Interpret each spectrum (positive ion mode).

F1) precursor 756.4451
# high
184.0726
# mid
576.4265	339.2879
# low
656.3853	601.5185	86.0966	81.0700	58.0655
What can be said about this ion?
Unassigned. Elutes at 23.5 min.

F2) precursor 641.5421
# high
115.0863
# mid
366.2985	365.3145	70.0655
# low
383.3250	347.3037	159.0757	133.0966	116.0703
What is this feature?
C37H73N2O6+; most likely C37H72N2O6 as [M+H]+. No structure assigned. Likely class: Carboxylic acids and derivatives. Elutes at 23.5 min.
Peaks: 70.0655: C4H8N+ | 115.0863: C5H11N2O+ | 116.0703: C5H10NO2+ | 133.0966: C5H13N2O2+ | 159.0757: C6H11N2O3+ | 347.3037: C22H39N2O+ | 365.3145: C22H41N2O2+ | 366.2985: C22H40NO3+ | 383.3250: C22H43N2O3+
Structure candidates for C37H72N2O6 [M+H]+, most likely first: CC(C)CCCCCCCCCCCC(CC(=O)NC(CCCN)C(=O)O)OC(=O)CC(O)CCCCCCCCCC(C)C (in silico) 12% | CC(C)CCCCCCCCCCCC(O)CC(=O)NC(CCCN)C(=O)OC(CCCCCCCCCC(C)C)CC(=O)O (in silico) 4% | not listed 84%

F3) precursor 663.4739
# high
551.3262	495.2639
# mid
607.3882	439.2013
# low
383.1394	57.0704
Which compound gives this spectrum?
No annotation. Elutes at 23.5 min.

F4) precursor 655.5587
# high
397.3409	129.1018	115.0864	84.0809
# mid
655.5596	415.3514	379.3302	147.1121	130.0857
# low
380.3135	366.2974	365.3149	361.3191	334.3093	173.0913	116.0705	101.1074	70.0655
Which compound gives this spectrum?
C38H75N2O6+; most likely C38H74N2O6 as [M+H]+. No structure assigned. Likely class: Carboxylic acids and derivatives. Elutes at 23.5 min.
Peaks: 70.0655: C4H8N+ | 84.0809: C5H10N+ | 101.1074: C5H13N2+ | 115.0864: C5H11N2O+ | 116.0705: C5H10NO2+ | 129.1018: C6H13N2O+ | 130.0857: C6H12NO2+ | 147.1121: C6H15N2O2+ | 173.0913: C7H13N2O3+ | 334.3093: C22H40NO+ | 365.3149: C22H41N2O2+ | 379.3302: C23H43N2O2+ | 397.3409: C23H45N2O3+ | 415.3514: C23H47N2O4+ | 655.5596: C38H75N2O6+ precursor
Structure candidates for C38H74N2O6 [M+H]+, most likely first: CC(C)CCCCCCCCCCCC(CC(=O)NC(CCCCN)C(=O)O)OC(=O)CC(O)CCCCCCCCCC(C)C (in silico) 12% | CC(C)CCCCCCCCCCCC(O)CC(=O)NC(CCCCN)C(=O)OC(CCCCCCCCCC(C)C)CC(=O)O (in silico) 4% | not listed 84%

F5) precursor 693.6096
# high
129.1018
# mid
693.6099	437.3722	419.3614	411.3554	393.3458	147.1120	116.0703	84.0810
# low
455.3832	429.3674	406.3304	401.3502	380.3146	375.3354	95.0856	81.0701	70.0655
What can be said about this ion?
C42H81N2O5+; most likely C42H80N2O5 as [M+H]+. No structure assigned. Likely class: Carboxylic acids and derivatives. Elutes at 23.5 min.
Peaks: 70.0655: C4H8N+ | 81.0701: C6H9+ | 84.0810: C5H10N+ | 95.0856: C7H11+ | 116.0703: C5H10NO2+ | 129.1018: C6H13N2O+ | 147.1120: C6H15N2O2+ | 375.3354: C24H43N2O+ | 380.3146: C23H42NO3+ | 393.3458: C24H45N2O2+ | 406.3304: C25H44NO3+ | 419.3614: C26H47N2O2+ | 429.3674: C24H49N2O4+ | 437.3722: C26H49N2O3+ | 455.3832: C26H51N2O4+ | 693.6099: C42H81N2O5+ precursor
Structure candidates for C42H80N2O5 [M+H]+, most likely first: CCCCCCCCC=CCCCCCCCC(=O)OC(CCCCCCCCCCCCCCC)CC(=O)NC(CCCCN)C(=O)O (in silico) 7% | CCCCCCCCCCCCCCCC(CC(=O)NC(CCCN)C(=O)O)OC(=O)CCCCCCCCCC1CC1CCCCCC 3% | not listed 90%

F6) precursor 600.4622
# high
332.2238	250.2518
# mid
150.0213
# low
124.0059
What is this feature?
Ion formula C34H66NO5S+; adduct and structure open. Likely class: Fatty Acyls. Elutes at 23.5 min.
Peaks: 150.0213: C4H8NO3S+ | 250.2518: C17H32N+ | 332.2238: C17H34NO3S+
Structure candidates, most likely first: Flavocristamide A, CC(C)CCCCCCCCCC=CC(O)C(CS(=O)(=O)O)NC(=O)CC(O)CCCCCCCCCCCC(C)C as [M+H-H2O]+ 19% | CCCCCCCC=CCCCCCCCC(=O)NC(CS(=O)(=O)O)C(O)C=CCCCCCCCCCCCC as [M+H]+ 5% | not listed 76%

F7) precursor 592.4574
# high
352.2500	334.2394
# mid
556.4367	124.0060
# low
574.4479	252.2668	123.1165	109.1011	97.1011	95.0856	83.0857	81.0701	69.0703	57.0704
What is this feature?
C32H66NO6S+; most likely C32H65NO6S as [M+H]+. No structure assigned. Likely class: Fatty Acyls. Elutes at 23.6 min.
Peaks: 81.0701: C6H9+ | 83.0857: C6H11+ | 95.0856: C7H11+ | 109.1011: C8H13+ | 124.0060: C2H6NO3S+ | 334.2394: C17H36NO3S+ | 352.2500: C17H38NO4S+ | 556.4367: C32H62NO4S+ (2 H2O lost) | 574.4479: C32H64NO5S+ (H2O lost)
Structure candidates for C32H65NO6S [M+H]+, most likely first: CC(C)CCCCCCCCCCCC(O)C(CS(=O)(=O)O)NC(=O)C(O)CCCCCCCCCCC(C)C 23% | CCCCCCCCCCCCCCC(O)C(CS(=O)(=O)O)NC(=O)C(O)CCCCCCCCCCCCC 3% | not listed 74%

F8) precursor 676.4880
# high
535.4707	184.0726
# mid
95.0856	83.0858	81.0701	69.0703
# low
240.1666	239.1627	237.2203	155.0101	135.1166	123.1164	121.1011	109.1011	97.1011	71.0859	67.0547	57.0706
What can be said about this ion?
Ion formula C36H71NO8P+; adduct and structure open. Likely class: Glycerophospholipids. Elutes at 23.6 min.
Peaks: 57.0706: C4H9+ | 67.0547: C5H7+ | 69.0703: C5H9+ | 71.0859: C5H11+ | 81.0701: C6H9+ | 83.0858: C6H11+ | 95.0856: C7H11+ | 97.1011: C7H13+ | 109.1011: C8H13+ | 121.1011: C9H13+ | 123.1164: C9H15+ | 135.1166: C10H15+ | 155.0101: C3H8O5P+ | 184.0726: C5H15NO4P+ | 237.2203: C16H29O+ | 239.1627: C14H23O3+ | 535.4707: C34H63O4+

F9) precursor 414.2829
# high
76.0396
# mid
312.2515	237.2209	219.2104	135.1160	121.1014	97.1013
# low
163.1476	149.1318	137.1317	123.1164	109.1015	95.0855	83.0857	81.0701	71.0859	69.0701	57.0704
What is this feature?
C22H40NO6+; most likely C22H39NO6 as [M+H]+. No structure assigned. Likely class: Carboxylic acids and derivatives. Elutes at 23.6 min.
Peaks: 69.0701: C5H9+ | 76.0396: C2H6NO2+ | 81.0701: C6H9+ | 83.0857: C6H11+ | 95.0855: C7H11+ | 97.1013: C7H13+ | 121.1014: C9H13+ | 123.1164: C9H15+ | 135.1160: C10H15+ | 219.2104: C16H27+ | 237.2209: C16H29O+ | 312.2515: C18H34NO3+

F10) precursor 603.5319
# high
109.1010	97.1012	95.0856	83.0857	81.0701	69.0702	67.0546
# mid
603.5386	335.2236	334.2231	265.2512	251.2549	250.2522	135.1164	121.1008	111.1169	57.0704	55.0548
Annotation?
C39H71O4+; most likely C39H72O5 as [M+H-H2O]+. No structure assigned. Likely class: Glycerolipids. Elutes at 23.6 min.
Peaks: 55.0548: C4H7+ | 57.0704: C4H9+ | 67.0546: C5H7+ | 69.0702: C5H9+ | 81.0701: C6H9+ | 83.0857: C6H11+ | 95.0856: C7H11+ | 97.1012: C7H13+ | 109.1010: C8H13+ | 111.1169: C8H15+ | 121.1008: C9H13+ | 135.1164: C10H15+ | 265.2512: C18H33O+ | 603.5386: C39H71O4+ precursor

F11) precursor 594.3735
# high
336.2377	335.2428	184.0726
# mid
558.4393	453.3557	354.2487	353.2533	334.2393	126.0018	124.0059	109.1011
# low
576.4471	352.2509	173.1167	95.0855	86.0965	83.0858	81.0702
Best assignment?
Ion formula C29H57NO9P+; adduct and structure open. Likely class: Glycerophospholipids. Elutes at 23.6 min.
Peaks: 81.0702: C6H9+ | 83.0858: C6H11+ | 86.0965: C5H12N+ | 95.0855: C7H11+ | 109.1011: C8H13+ | 173.1167: C9H17O3+ | 184.0726: C5H15NO4P+ | 335.2428: C17H35O6+ | 336.2377: C16H34NO6+ | 453.3557: C27H49O5+

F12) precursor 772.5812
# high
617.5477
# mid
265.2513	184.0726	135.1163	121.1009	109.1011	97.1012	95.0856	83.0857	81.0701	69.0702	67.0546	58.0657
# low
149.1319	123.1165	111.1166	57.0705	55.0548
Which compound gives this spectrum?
[M+H]+ of PE 38:2, C43H82NO8P. Elutes at 23.6 min.
Peaks: 55.0548: C4H7+ | 57.0705: C4H9+ | 58.0657: C3H8N+ | 67.0546: C5H7+ | 69.0702: C5H9+ | 81.0701: C6H9+ | 83.0857: C6H11+ | 95.0856: C7H11+ | 97.1012: C7H13+ | 109.1011: C8H13+ | 111.1166: C8H15+ | 121.1009: C9H13+ | 123.1165: C9H15+ | 135.1163: C10H15+ | 149.1319: C11H17+ | 184.0726: C5H15NO4P+ | 265.2513: C18H33O+ | 617.5477: C40H73O4+

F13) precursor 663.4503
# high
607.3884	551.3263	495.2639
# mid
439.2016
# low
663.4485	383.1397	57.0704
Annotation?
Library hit: Tris(2,4-di-tert-butylphenyl)phosphate; C42H63O4P; [M+H]+; CC(C)(C)c1ccc(OP(=O)(Oc2ccc(C(C)(C)C)cc2C(C)(C)C)Oc2ccc(C(C)(C)C)cc2C(C)(C)C)c(C(C)(C)C)c1. Compound class: Organic acids and derivatives / Organic phosphoric acids and derivatives. Elutes at 23.6 min.
Peaks: 383.1397: C22H24O4P+ | 439.2016: C26H32O4P+ | 495.2639: C30H40O4P+ | 551.3263: C34H48O4P+ | 607.3884: C38H56O4P+ (C4H8 lost) | 663.4485: C42H64O4P+ precursor

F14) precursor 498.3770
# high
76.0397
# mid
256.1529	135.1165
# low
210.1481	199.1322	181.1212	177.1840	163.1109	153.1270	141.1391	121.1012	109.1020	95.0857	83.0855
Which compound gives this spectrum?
Ion formula C28H52NO6+; adduct and structure open. Elutes at 23.6 min.
Peaks: 76.0397: C2H6NO2+ | 83.0855: C6H11+ | 95.0857: C7H11+ | 121.1012: C9H13+ | 135.1165: C10H15+ | 153.1270: C10H17O+ | 163.1109: C11H15O+ | 181.1212: C11H17O2+ | 199.1322: C11H19O3+ | 210.1481: C12H20NO2+ | 256.1529: C13H22NO4+

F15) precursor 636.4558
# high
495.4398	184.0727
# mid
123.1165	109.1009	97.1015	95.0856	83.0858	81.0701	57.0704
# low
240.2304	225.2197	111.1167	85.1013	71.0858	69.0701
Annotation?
Ion formula C33H67NO8P+; adduct and structure open. Likely class: Glycerophospholipids. Elutes at 23.7 min.
Peaks: 57.0704: C4H9+ | 69.0701: C5H9+ | 71.0858: C5H11+ | 81.0701: C6H9+ | 83.0858: C6H11+ | 95.0856: C7H11+ | 97.1015: C7H13+ | 109.1009: C8H13+ | 111.1167: C8H15+ | 123.1165: C9H15+ | 184.0727: C5H15NO4P+ | 495.4398: C31H59O4+

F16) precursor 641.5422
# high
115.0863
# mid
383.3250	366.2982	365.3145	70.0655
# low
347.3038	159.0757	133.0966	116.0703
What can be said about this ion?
C37H73N2O6+; most likely C37H72N2O6 as [M+H]+. No structure assigned. Likely class: Carboxylic acids and derivatives. Elutes at 23.7 min.
Peaks: 70.0655: C4H8N+ | 115.0863: C5H11N2O+ | 116.0703: C5H10NO2+ | 347.3038: C22H39N2O+ | 365.3145: C22H41N2O2+ | 366.2982: C22H40NO3+ | 383.3250: C22H43N2O3+
Structure candidates for C37H72N2O6 [M+H]+, most likely first: CC(C)CCCCCCCCCCCC(CC(=O)NC(CCCN)C(=O)O)OC(=O)CC(O)CCCCCCCCCC(C)C (in silico) 12% | CC(C)CCCCCCCCCCCC(O)CC(=O)NC(CCCN)C(=O)OC(CCCCCCCCCC(C)C)CC(=O)O (in silico) 4% | not listed 84%

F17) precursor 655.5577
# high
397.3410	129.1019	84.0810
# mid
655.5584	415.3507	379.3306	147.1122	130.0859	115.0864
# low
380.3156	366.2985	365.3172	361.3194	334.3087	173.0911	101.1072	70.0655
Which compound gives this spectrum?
C38H75N2O6+; most likely C38H74N2O6 as [M+H]+. No structure assigned. Likely class: Carboxylic acids and derivatives. Elutes at 23.7 min.
Peaks: 70.0655: C4H8N+ | 84.0810: C5H10N+ | 101.1072: C5H13N2+ | 115.0864: C5H11N2O+ | 129.1019: C6H13N2O+ | 130.0859: C6H12NO2+ | 147.1122: C6H15N2O2+ | 173.0911: C7H13N2O3+ | 334.3087: C22H40NO+ | 365.3172: C22H41N2O2+ | 379.3306: C23H43N2O2+ | 380.3156: C23H42NO3+ | 397.3410: C23H45N2O3+ | 415.3507: C23H47N2O4+ | 655.5584: C38H75N2O6+ precursor
Structure candidates for C38H74N2O6 [M+H]+, most likely first: CC(C)CCCCCCCCCCCC(CC(=O)NC(CCCCN)C(=O)O)OC(=O)CC(O)CCCCCCCCCC(C)C (in silico) 12% | CC(C)CCCCCCCCCCCC(O)CC(=O)NC(CCCCN)C(=O)OC(CCCCCCCCCC(C)C)CC(=O)O (in silico) 4% | not listed 84%

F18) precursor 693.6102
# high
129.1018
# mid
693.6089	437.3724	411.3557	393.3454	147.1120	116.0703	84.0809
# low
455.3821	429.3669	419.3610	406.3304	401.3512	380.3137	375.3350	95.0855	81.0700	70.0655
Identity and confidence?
C42H81N2O5+; most likely C42H80N2O5 as [M+H]+. No structure assigned. Likely class: Carboxylic acids and derivatives. Elutes at 23.7 min.
Peaks: 70.0655: C4H8N+ | 81.0700: C6H9+ | 84.0809: C5H10N+ | 95.0855: C7H11+ | 116.0703: C5H10NO2+ | 129.1018: C6H13N2O+ | 147.1120: C6H15N2O2+ | 375.3350: C24H43N2O+ | 380.3137: C23H42NO3+ | 393.3454: C24H45N2O2+ | 406.3304: C25H44NO3+ | 411.3557: C24H47N2O3+ | 419.3610: C26H47N2O2+ | 429.3669: C24H49N2O4+ | 437.3724: C26H49N2O3+ | 455.3821: C26H51N2O4+ | 693.6089: C42H81N2O5+ precursor
Structure candidates for C42H80N2O5 [M+H]+, most likely first: CCCCCCCCC=CCCCCCCCC(=O)OC(CCCCCCCCCCCCCCC)CC(=O)NC(CCCCN)C(=O)O (in silico) 7% | CCCCCCCCCCCCCCCC(CC(=O)NC(CCCN)C(=O)O)OC(=O)CCCCCCCCCC1CC1CCCCCC 3% | not listed 90%

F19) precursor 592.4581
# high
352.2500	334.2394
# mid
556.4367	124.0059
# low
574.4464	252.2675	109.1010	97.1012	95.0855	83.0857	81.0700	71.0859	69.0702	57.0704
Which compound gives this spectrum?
C32H66NO6S+; most likely C32H65NO6S as [M+H]+. No structure assigned. Likely class: Fatty Acyls. Elutes at 23.7 min.
Peaks: 81.0700: C6H9+ | 83.0857: C6H11+ | 95.0855: C7H11+ | 109.1010: C8H13+ | 124.0059: C2H6NO3S+ | 334.2394: C17H36NO3S+ | 352.2500: C17H38NO4S+ | 556.4367: C32H62NO4S+ (2 H2O lost)
Structure candidates for C32H65NO6S [M+H]+, most likely first: CC(C)CCCCCCCCCCCC(O)C(CS(=O)(=O)O)NC(=O)C(O)CCCCCCCCCCC(C)C 23% | CCCCCCCCCCCCCCC(O)C(CS(=O)(=O)O)NC(=O)C(O)CCCCCCCCCCCCC 3% | not listed 74%

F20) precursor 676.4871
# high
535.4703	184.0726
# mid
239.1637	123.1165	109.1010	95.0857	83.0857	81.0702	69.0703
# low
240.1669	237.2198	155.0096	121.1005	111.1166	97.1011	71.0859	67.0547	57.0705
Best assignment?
Ion formula C36H71NO8P+; adduct and structure open. Likely class: Glycerophospholipids. Elutes at 23.8 min.
Peaks: 57.0705: C4H9+ | 67.0547: C5H7+ | 69.0703: C5H9+ | 71.0859: C5H11+ | 81.0702: C6H9+ | 83.0857: C6H11+ | 95.0857: C7H11+ | 97.1011: C7H13+ | 109.1010: C8H13+ | 111.1166: C8H15+ | 121.1005: C9H13+ | 123.1165: C9H15+ | 155.0096: C3H8O5P+ | 184.0726: C5H15NO4P+ | 239.1637: C14H23O3+ | 535.4703: C34H63O4+

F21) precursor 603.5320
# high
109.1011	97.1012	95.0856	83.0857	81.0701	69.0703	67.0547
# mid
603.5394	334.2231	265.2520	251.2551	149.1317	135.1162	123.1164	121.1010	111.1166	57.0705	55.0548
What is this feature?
C39H71O4+; most likely C39H72O5 as [M+H-H2O]+. No structure assigned. Likely class: Glycerolipids. Elutes at 23.8 min.
Peaks: 55.0548: C4H7+ | 57.0705: C4H9+ | 67.0547: C5H7+ | 69.0703: C5H9+ | 81.0701: C6H9+ | 83.0857: C6H11+ | 95.0856: C7H11+ | 97.1012: C7H13+ | 109.1011: C8H13+ | 111.1166: C8H15+ | 121.1010: C9H13+ | 123.1164: C9H15+ | 135.1162: C10H15+ | 149.1317: C11H17+ | 265.2520: C18H33O+ | 603.5394: C39H71O4+ precursor

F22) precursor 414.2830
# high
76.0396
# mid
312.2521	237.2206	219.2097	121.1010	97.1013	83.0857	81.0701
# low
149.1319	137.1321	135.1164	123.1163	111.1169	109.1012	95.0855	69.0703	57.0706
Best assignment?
C22H40NO6+; most likely C22H39NO6 as [M+H]+. No structure assigned. Likely class: Carboxylic acids and derivatives. Elutes at 23.8 min.
Peaks: 57.0706: C4H9+ | 69.0703: C5H9+ | 76.0396: C2H6NO2+ | 81.0701: C6H9+ | 83.0857: C6H11+ | 95.0855: C7H11+ | 97.1013: C7H13+ | 121.1010: C9H13+ | 123.1163: C9H15+ | 135.1164: C10H15+ | 149.1319: C11H17+ | 219.2097: C16H27+ | 237.2206: C16H29O+ | 312.2521: C18H34NO3+

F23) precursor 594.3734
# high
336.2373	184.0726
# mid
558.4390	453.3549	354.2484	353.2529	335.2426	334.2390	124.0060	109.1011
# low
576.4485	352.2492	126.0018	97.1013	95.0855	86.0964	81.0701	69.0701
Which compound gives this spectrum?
Ion formula C29H57NO9P+; adduct and structure open. Likely class: Glycerophospholipids. Elutes at 23.8 min.
Peaks: 81.0701: C6H9+ | 86.0964: C5H12N+ | 95.0855: C7H11+ | 97.1013: C7H13+ | 109.1011: C8H13+ | 184.0726: C5H15NO4P+ | 335.2426: C17H35O6+ | 336.2373: C16H34NO6+ | 352.2492: C20H34NO4+ | 453.3549: C27H49O5+

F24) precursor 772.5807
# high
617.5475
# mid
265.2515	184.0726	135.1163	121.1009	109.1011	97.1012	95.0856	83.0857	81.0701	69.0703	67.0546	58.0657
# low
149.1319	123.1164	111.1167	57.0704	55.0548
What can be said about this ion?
[M+H]+ of PE 38:2, C43H82NO8P. Elutes at 23.8 min.
Peaks: 55.0548: C4H7+ | 57.0704: C4H9+ | 58.0657: C3H8N+ | 67.0546: C5H7+ | 69.0703: C5H9+ | 81.0701: C6H9+ | 83.0857: C6H11+ | 95.0856: C7H11+ | 97.1012: C7H13+ | 109.1011: C8H13+ | 111.1167: C8H15+ | 121.1009: C9H13+ | 123.1164: C9H15+ | 135.1163: C10H15+ | 149.1319: C11H17+ | 184.0726: C5H15NO4P+ | 265.2515: C18H33O+ | 617.5475: C40H73O4+

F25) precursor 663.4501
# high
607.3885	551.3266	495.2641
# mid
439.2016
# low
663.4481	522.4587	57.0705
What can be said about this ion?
C42H63O4P, seen as [M+H]+. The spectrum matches Tris(2,4-di-tert-butylphenyl)phosphate, CC(C)(C)c1cc(C(C)(C)C)ccc1OP(=O)(Oc1ccc(C(C)(C)C)cc1C(C)(C)C)Oc1ccc(C(C)(C)C)cc1C(C)(C)C (MSI level 2). Belongs to Organic phosphoric acids and derivatives. Elutes at 23.8 min.
Peaks: 439.2016: C26H32O4P+ | 495.2641: C30H40O4P+ | 551.3266: C34H48O4P+ | 607.3885: C38H56O4P+ (C4H8 lost) | 663.4481: C42H64O4P+ precursor

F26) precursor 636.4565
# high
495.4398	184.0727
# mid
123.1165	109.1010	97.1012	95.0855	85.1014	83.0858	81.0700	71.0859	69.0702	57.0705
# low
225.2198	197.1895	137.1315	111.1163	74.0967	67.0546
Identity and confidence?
Ion formula C33H67NO8P+; adduct and structure open. Likely class: Glycerophospholipids. Elutes at 23.8 min.
Peaks: 57.0705: C4H9+ | 67.0546: C5H7+ | 69.0702: C5H9+ | 71.0859: C5H11+ | 81.0700: C6H9+ | 83.0858: C6H11+ | 85.1014: C6H13+ | 95.0855: C7H11+ | 97.1012: C7H13+ | 109.1010: C8H13+ | 111.1163: C8H15+ | 123.1165: C9H15+ | 137.1315: C10H17+ | 184.0727: C5H15NO4P+ | 495.4398: C31H59O4+

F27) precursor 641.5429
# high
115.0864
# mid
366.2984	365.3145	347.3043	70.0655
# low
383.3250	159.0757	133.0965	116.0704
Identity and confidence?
C37H73N2O6+; most likely C37H72N2O6 as [M+H]+. No structure assigned. Likely class: Carboxylic acids and derivatives. Elutes at 23.9 min.
Peaks: 70.0655: C4H8N+ | 115.0864: C5H11N2O+ | 116.0704: C5H10NO2+ | 159.0757: C6H11N2O3+ | 347.3043: C22H39N2O+ | 365.3145: C22H41N2O2+ | 366.2984: C22H40NO3+ | 383.3250: C22H43N2O3+
Structure candidates for C37H72N2O6 [M+H]+, most likely first: CC(C)CCCCCCCCCCCC(CC(=O)NC(CCCN)C(=O)O)OC(=O)CC(O)CCCCCCCCCC(C)C (in silico) 12% | CC(C)CCCCCCCCCCCC(O)CC(=O)NC(CCCN)C(=O)OC(CCCCCCCCCC(C)C)CC(=O)O (in silico) 4% | not listed 84%

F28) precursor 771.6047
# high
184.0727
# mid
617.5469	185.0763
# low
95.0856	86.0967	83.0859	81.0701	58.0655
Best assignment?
No annotation. Elutes at 23.9 min.

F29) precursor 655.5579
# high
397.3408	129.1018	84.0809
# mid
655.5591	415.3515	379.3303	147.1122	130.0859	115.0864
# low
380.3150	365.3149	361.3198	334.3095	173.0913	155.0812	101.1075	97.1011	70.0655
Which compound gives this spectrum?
C38H75N2O6+; most likely C38H74N2O6 as [M+H]+. No structure assigned. Likely class: Carboxylic acids and derivatives. Elutes at 23.9 min.
Peaks: 70.0655: C4H8N+ | 84.0809: C5H10N+ | 101.1075: C5H13N2+ | 115.0864: C5H11N2O+ | 129.1018: C6H13N2O+ | 130.0859: C6H12NO2+ | 147.1122: C6H15N2O2+ | 173.0913: C7H13N2O3+ | 334.3095: C22H40NO+ | 365.3149: C22H41N2O2+ | 379.3303: C23H43N2O2+ | 380.3150: C23H42NO3+ | 397.3408: C23H45N2O3+ | 415.3515: C23H47N2O4+ | 655.5591: C38H75N2O6+ precursor
Structure candidates for C38H74N2O6 [M+H]+, most likely first: CC(C)CCCCCCCCCCCC(CC(=O)NC(CCCCN)C(=O)O)OC(=O)CC(O)CCCCCCCCCC(C)C (in silico) 12% | CC(C)CCCCCCCCCCCC(O)CC(=O)NC(CCCCN)C(=O)OC(CCCCCCCCCC(C)C)CC(=O)O (in silico) 4% | not listed 84%

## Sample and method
Species: Postechiella marina
Instrument: Q Exactive Plus
Preparation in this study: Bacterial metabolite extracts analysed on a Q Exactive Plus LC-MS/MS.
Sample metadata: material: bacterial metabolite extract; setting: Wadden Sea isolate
Study: microbeMASST submission MPI Bremen
Keywords: Bacteria, Metabolite extract
